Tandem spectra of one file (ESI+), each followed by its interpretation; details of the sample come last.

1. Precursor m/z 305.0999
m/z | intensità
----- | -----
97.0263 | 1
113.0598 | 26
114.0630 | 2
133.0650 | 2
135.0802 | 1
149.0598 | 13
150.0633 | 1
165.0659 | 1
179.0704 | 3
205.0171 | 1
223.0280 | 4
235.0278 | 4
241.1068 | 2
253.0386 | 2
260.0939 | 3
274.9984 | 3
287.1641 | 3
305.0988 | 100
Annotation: Not annotated. It comes off at 2.0 min.

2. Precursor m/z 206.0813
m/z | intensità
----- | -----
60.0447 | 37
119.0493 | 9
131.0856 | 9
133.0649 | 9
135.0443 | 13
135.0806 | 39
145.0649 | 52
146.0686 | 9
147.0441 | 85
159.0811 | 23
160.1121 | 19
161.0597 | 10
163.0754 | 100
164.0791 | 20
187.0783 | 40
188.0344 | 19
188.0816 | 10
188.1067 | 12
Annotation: Composition C11H12NO3+; not identified further. It comes off at 2.0 min.
Peak assignments: m/z 163.0754 C10H11O2+; m/z 161.0597 C10H9O2+; m/z 147.0441 C9H7O2+; m/z 145.0649 C10H9O+; m/z 135.0806 C9H11O+; m/z 135.0443 C8H7O2+; m/z 133.0649 C9H9O+; m/z 131.0856 C10H11+; m/z 119.0493 C8H7O+; m/z 60.0447 C2H6NO+

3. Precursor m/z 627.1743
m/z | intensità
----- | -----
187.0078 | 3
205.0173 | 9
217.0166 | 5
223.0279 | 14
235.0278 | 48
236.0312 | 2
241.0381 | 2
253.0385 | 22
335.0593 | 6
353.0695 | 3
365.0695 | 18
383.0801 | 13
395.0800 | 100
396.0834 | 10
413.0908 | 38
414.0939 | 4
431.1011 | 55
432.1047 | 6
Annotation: No annotation. It comes off at 1.9 min.

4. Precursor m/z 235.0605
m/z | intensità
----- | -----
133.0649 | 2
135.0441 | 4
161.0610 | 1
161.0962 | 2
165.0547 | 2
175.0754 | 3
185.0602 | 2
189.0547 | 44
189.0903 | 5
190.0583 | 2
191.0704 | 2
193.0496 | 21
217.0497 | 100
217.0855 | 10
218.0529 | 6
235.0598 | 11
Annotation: C12H11O5+; most likely C12H10O5 as [M+H]+. No structure assigned. It comes off at 2.2 min.
Possible structures for C12H10O5 [M+H]+ (probability): Cc1cc(=O)c2c(CC(=O)O)cc(O)cc2o1 (12%); Anhydrobrazilic Acid, COc1ccc2c(=O)c(CC(=O)O)coc2c1 (8%); 6-acetyl-5,7-dihydroxy-2-methylchromen-4-one, CC(=O)c1c(O)cc2oc(C)cc(=O)c2c1O (4%); none of these (76%)
Peak assignments: m/z 235.0598 precursor; m/z 217.0497 C12H9O4+; m/z 193.0496 C10H9O4+; m/z 189.0547 C11H9O3+; m/z 135.0441 C8H7O2+

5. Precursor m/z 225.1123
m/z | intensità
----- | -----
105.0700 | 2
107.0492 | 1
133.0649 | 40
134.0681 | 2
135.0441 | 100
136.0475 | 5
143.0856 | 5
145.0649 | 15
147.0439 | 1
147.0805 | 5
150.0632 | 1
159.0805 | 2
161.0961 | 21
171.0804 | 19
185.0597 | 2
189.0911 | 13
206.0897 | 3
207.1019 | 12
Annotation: Composition C12H17O4+; not identified further. It comes off at 2.1 min.
Peak assignments: m/z 207.1019 C12H15O3+; m/z 189.0911 C12H13O2+; m/z 171.0804 C12H11O+; m/z 161.0961 C11H13O+; m/z 147.0805 C10H11O+; m/z 145.0649 C10H9O+; m/z 143.0856 C11H11+; m/z 135.0441 C8H7O2+; m/z 133.0649 C9H9O+

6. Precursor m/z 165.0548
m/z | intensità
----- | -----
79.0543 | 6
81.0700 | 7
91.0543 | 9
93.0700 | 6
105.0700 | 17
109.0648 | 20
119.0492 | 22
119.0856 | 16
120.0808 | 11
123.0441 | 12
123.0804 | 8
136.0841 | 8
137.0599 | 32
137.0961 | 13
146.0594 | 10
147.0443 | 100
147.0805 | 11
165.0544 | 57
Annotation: Formula C9H8O3 ([M+H]+), rings plus double bonds: 6. No structure assigned. It comes off at 2.0 min.
Peak assignments: m/z 165.0544 precursor; m/z 147.0443 C9H7O2+; m/z 137.0599 C8H9O2+; m/z 123.0441 C7H7O2+; m/z 119.0492 C8H7O+; m/z 109.0648 C7H9O+; m/z 93.0700 C7H9+; m/z 91.0543 C7H7+; m/z 81.0700 C6H9+; m/z 79.0543 C6H7+

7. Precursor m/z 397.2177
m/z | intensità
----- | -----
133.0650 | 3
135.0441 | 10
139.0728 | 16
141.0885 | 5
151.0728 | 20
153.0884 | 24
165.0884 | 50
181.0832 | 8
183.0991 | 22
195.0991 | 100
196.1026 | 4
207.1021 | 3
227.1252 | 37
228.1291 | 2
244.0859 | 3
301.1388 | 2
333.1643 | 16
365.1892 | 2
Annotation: Unknown. It comes off at 2.3 min.

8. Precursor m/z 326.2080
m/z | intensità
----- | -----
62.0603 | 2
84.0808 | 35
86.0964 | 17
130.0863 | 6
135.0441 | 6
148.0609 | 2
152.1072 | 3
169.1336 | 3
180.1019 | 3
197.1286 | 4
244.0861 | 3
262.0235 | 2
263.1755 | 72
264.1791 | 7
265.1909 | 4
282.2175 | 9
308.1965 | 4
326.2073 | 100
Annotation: Composition C16H28N3O4+; not identified further. It comes off at 2.2 min.
Peak assignments: m/z 326.2073 precursor; m/z 308.1965 C16H26N3O3+; m/z 282.2175 C15H28N3O2+; m/z 265.1909 C15H25N2O2+; m/z 263.1755 C15H23N2O2+; m/z 197.1286 C10H17N2O2+; m/z 169.1336 C9H17N2O+; m/z 152.1072 C9H14NO+; m/z 135.0441 C8H7O2+; m/z 130.0863 C6H12NO2+; m/z 86.0964 C5H12N+; m/z 84.0808 C5H10N+

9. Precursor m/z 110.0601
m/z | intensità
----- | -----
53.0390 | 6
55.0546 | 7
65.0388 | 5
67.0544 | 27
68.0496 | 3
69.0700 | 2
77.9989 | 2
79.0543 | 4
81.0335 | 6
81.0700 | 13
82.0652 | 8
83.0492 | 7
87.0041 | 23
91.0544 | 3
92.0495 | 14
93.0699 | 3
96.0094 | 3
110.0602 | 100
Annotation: Composition C6H8NO+; not identified further. May be an in-source fragment. It comes off at 2.2 min.
Peak assignments: m/z 110.0602 precursor; m/z 92.0495 C6H6N+; m/z 83.0492 C5H7O+; m/z 82.0652 C5H8N+; m/z 81.0335 C5H5O+; m/z 68.0496 C4H6N+; m/z 67.0544 C5H7+; m/z 65.0388 C5H5+; m/z 55.0546 C4H7+; m/z 53.0390 C4H5+

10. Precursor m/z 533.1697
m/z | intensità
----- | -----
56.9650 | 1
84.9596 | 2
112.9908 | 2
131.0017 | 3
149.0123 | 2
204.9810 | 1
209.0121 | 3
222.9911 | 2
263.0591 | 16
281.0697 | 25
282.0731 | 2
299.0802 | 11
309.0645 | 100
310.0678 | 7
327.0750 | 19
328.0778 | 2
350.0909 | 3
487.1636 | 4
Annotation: Not annotated. It comes off at 2.2 min.

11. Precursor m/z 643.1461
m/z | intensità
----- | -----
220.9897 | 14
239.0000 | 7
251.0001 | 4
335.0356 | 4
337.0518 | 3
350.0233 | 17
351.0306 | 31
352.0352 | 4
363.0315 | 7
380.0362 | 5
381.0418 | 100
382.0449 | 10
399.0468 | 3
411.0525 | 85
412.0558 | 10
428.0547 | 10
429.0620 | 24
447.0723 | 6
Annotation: Unassigned. It comes off at 2.0 min.

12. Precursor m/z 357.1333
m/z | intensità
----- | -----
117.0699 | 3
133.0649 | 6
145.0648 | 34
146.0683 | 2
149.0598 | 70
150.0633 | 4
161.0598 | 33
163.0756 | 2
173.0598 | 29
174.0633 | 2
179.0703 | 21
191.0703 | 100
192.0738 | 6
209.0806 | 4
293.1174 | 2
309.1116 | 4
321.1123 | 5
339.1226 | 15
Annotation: Composition C20H21O6+; not identified further. It comes off at 2.0 min.
Peak assignments: m/z 339.1226 C20H19O5+; m/z 321.1123 C20H17O4+; m/z 209.0806 C11H13O4+; m/z 191.0703 C11H11O3+; m/z 179.0703 C10H11O3+; m/z 173.0598 C11H9O2+; m/z 161.0598 C10H9O2+; m/z 149.0598 C9H9O2+; m/z 145.0648 C10H9O+; m/z 133.0649 C9H9O+

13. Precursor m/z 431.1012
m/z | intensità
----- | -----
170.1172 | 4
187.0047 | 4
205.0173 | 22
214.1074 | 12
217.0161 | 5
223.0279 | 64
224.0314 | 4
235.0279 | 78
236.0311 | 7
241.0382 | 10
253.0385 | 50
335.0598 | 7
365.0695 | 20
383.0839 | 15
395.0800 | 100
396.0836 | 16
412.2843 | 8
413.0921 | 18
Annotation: No annotation. It comes off at 2.1 min.

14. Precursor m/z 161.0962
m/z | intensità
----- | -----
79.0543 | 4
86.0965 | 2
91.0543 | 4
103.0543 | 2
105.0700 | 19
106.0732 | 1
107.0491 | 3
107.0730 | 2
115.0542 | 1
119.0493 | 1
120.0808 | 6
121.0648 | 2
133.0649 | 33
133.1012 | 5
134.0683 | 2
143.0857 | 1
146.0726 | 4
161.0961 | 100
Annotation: Precursor ion composition C11H13O+; no structure assigned. It comes off at 2.1 min.
Peak assignments: m/z 161.0961 precursor; m/z 146.0726 C10H10O+•; m/z 133.1012 C10H13+; m/z 133.0649 C9H9O+; m/z 121.0648 C8H9O+; m/z 119.0493 C8H7O+; m/z 107.0491 C7H7O+; m/z 105.0700 C8H9+; m/z 103.0543 C8H7+; m/z 91.0543 C7H7+; m/z 79.0543 C6H7+

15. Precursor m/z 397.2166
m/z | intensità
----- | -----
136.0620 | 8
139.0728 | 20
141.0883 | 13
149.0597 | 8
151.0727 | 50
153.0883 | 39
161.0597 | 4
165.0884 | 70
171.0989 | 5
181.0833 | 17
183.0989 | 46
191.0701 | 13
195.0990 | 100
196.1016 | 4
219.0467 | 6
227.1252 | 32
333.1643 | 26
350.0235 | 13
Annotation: Not annotated. It comes off at 2.1 min.

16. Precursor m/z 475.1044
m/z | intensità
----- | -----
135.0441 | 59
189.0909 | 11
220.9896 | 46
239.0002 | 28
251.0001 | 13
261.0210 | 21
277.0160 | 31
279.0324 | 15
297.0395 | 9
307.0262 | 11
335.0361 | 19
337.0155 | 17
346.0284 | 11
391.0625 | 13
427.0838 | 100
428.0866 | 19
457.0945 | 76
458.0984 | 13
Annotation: Not annotated. It comes off at 2.1 min.

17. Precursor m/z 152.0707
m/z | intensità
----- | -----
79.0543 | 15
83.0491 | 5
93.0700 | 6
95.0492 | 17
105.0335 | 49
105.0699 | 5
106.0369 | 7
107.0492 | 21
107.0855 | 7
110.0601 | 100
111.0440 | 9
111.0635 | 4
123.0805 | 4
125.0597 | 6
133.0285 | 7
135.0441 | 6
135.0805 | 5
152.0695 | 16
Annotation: Composition C8H10NO2+; not identified further. It comes off at 2.1 min.
Peak assignments: m/z 152.0695 precursor; m/z 135.0441 C8H7O2+; m/z 125.0597 C7H9O2+; m/z 111.0440 C6H7O2+; m/z 110.0601 C6H8NO+; m/z 107.0492 C7H7O+; m/z 105.0335 C7H5O+; m/z 95.0492 C6H7O+; m/z 93.0700 C7H9+; m/z 83.0491 C5H7O+; m/z 79.0543 C6H7+

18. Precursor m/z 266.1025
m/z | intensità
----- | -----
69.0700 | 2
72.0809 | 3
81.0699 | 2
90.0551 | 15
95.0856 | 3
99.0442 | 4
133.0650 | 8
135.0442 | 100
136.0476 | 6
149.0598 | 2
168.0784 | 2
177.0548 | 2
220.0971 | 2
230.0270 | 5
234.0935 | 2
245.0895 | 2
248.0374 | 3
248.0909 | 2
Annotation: C13H16NO5+; most likely C13H15NO5 as [M+H]+. No structure assigned. It comes off at 2.1 min.
Peak assignments: m/z 135.0442 C8H7O2+; m/z 133.0650 C9H9O+; m/z 99.0442 C5H7O2+; m/z 90.0551 C3H8NO2+

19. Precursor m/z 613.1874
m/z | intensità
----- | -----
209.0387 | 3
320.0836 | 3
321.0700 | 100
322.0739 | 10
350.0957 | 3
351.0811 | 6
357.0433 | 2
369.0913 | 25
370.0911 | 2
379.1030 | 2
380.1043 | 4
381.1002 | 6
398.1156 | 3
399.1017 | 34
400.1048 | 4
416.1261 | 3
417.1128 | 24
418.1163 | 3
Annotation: Unknown. It comes off at 1.9 min.

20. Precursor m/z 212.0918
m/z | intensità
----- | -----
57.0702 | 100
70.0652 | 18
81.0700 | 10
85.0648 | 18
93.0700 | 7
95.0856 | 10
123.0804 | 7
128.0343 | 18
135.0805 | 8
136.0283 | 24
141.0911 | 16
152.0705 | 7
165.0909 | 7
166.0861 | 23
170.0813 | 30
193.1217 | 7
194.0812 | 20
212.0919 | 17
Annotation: C10H14NO4+; most likely C10H13NO4 as [M+H]+. No structure assigned. It comes off at 2.0 min.
Peak assignments: m/z 212.0919 precursor; m/z 194.0812 C10H12NO3+; m/z 170.0813 C8H12NO3+; m/z 166.0861 C9H12NO2+; m/z 152.0705 C8H10NO2+; m/z 141.0911 C8H13O2+; m/z 135.0805 C9H11O+; m/z 128.0343 C5H6NO3+; m/z 123.0804 C8H11O+; m/z 95.0856 C7H11+; m/z 93.0700 C7H9+; m/z 85.0648 C5H9O+; m/z 81.0700 C6H9+; m/z 70.0652 C4H8N+; m/z 57.0702 C4H9+

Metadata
Sample origin: Alternaria
Instrument: Q Exactive
Preparation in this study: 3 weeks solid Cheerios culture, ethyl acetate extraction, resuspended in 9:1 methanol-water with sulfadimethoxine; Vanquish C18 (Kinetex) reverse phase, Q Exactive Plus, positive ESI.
Time: 3 weeks
Material: fungal culture extract
Extract: ethyl acetate
Method: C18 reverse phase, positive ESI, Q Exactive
Dataset: Chemical and Genetic Fungal Diversity
Accession: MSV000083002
